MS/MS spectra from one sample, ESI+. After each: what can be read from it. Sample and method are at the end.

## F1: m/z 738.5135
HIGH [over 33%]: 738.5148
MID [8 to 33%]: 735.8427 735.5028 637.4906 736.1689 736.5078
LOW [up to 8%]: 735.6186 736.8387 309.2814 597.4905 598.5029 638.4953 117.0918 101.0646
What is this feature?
Unknown. RT 684 s.

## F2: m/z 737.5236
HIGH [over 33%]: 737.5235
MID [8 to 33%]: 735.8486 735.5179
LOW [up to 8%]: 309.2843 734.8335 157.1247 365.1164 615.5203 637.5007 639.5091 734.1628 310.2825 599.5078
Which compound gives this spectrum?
No confident match or formula. RT 716 s.

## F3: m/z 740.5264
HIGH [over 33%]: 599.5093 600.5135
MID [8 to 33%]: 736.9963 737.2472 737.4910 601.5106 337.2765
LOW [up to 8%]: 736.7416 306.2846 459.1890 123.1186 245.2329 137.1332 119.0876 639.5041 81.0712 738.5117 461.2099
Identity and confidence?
Lipid: PE 36:4 (C41H74NO8P, [M+H]+). RT 767 s.
Annotated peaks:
137.1332 = C10H17+

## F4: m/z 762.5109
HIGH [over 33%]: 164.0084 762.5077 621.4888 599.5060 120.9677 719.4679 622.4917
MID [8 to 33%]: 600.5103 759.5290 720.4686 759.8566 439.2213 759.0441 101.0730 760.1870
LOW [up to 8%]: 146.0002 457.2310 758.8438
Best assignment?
Ion C41H74NNaO8P+, likely [M+Na]+ of C41H74NO8P; structure open. Confidence 0.93. RT 778 s.
Annotated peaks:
146.0002 = C4H5NO3P+
164.0084 = C2H8NNaO4P+
457.2310 = C21H39NaO7P+
599.5060 = C39H67O4+
762.5077 = precursor

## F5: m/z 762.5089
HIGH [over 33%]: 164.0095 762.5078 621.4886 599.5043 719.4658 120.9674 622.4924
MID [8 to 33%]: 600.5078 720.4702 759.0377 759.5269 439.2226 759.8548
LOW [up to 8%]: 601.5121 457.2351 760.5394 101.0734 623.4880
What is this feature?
Ion C41H74NNaO8P+, likely [M+Na]+ of C41H74NO8P; structure open. Class: Glycerophospholipids. Confidence 0.94. RT 780 s.
Annotated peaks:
164.0095 = C2H8NNaO4P+
439.2226 = C21H37NaO6P+
622.4924 = C35H70NNaO4P+
719.4658 = C39H69NaO8P+ loss of C2H5N
720.4702 = C39H70NaO8P+•
762.5078 = precursor

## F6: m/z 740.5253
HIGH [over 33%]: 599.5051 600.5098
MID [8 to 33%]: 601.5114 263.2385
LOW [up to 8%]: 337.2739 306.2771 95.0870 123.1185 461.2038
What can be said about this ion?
Level 3: PE 36:4 | C41H74NO8P | [M+H]+. RT 782 s.
Annotated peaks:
263.2385 = C18H31O+
337.2739 = C21H37O3+
599.5051 = C39H67O4+

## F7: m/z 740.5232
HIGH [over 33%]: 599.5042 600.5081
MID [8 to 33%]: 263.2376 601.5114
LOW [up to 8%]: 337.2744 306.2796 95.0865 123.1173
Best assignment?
Level 3: PE 36:4 | C41H74NO8P | [M+H]+. RT 787 s.
Annotated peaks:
263.2376 = C18H31O+
306.2796 = C20H36NO+
337.2744 = C21H37O3+
599.5042 = C39H67O4+

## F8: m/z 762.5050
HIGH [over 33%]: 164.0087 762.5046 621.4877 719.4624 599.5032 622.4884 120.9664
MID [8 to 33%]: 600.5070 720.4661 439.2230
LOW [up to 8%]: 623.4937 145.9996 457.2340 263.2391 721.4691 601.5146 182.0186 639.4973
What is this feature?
Ion C41H74NNaO8P+, likely [M+Na]+ of C41H74NO8P; structure open. Class: Glycerophospholipids. Confidence 0.95. RT 787 s.
Annotated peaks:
145.9996 = C4H5NO3P+
164.0087 = C2H8NNaO4P+
182.0186 = C2H10NNaO5P+
719.4624 = C39H69NaO8P+ loss of C2H5N
762.5046 = precursor

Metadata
Source given for the study: food metagenome
MS platform: maXis
Extract: ethanol extraction
Material: strawberry protein shake
Method: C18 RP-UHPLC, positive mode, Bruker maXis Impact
Beverage category: complex
Project: GFOP beverage
